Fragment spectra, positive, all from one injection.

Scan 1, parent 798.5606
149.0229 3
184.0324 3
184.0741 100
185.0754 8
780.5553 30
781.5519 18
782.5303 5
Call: [M+H]+ of PC 36:4;O, C44H80NO9P. Estimated probability 0.94. Retention time: 189 s. Collision energy 20.

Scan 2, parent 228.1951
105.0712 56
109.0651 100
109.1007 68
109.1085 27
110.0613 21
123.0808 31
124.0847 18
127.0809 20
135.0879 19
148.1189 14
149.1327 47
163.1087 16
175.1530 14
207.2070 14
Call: Ion formula C13H26NO2+; adduct and structure open. Estimated probability 0.92. Retention time: 167 s. Collision energy 20.

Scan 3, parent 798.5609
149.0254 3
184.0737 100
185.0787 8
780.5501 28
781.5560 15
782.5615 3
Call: [M+H]+ of PC 36:4;O, C44H80NO9P. Estimated probability 0.94. Retention time: 191 s. Collision energy 20.

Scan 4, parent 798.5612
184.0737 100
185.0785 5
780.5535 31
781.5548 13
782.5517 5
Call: [M+H]+ of PC 36:4;O, C44H80NO9P. Estimated probability 0.94. Retention time: 188 s. Collision energy 20.

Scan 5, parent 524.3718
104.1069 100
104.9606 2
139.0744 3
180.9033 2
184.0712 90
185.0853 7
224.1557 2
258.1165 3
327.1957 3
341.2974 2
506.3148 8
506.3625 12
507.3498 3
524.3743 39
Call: Assigned ions: 506.3625 C26H53NO6P+, 104.1069 C5H14NO+. LPC 18:0, C26H54NO7P, [M+H]+ (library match). Belongs to lysophosphatidylcholine. Retention time: 145 s. Collision energy 20.

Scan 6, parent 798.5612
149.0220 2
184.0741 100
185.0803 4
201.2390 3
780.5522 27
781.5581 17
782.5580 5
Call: [M+H]+ of PC 36:4;O, C44H80NO9P. Estimated probability 0.94. Retention time: 188 s. Collision energy 20.

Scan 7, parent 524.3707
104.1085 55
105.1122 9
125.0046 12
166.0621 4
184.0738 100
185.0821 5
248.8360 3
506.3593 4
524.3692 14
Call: Main product ions: 184.0738 C5H15NO4P+, 166.0621 C5H13NO3P+. Fragments are those of a lysophosphatidylcholine. Mass fits LPC 18:0, C26H54NO7P, as [M+H]+. Retention time: 145 s. Collision energy 20.

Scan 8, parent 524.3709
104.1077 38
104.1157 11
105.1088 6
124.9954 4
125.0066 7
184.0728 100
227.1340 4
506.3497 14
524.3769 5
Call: LPC 18:0, C26H54NO7P, [M+H]+; lysophosphatidylcholine by its class-specific fragments. Retention time: 144 s. Collision energy 20.

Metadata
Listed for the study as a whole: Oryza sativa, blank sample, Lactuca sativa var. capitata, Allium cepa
Mass spectrometer: Waters Xevo G2 Q-Tof
Run details: bio material: MAFF:JP27603; biomaterial provider: NARO Genebank; organism: Glycine max; cultivar: Masshokutou; tissue: seed
Data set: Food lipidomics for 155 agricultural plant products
